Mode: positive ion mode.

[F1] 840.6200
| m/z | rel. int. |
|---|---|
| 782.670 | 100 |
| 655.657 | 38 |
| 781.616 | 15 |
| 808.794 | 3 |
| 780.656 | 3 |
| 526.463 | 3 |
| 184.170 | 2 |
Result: No annotation. It comes off at 1118 s.

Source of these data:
Sample origin: Homo sapiens
Acquired on: LTQ Velos ETD
Run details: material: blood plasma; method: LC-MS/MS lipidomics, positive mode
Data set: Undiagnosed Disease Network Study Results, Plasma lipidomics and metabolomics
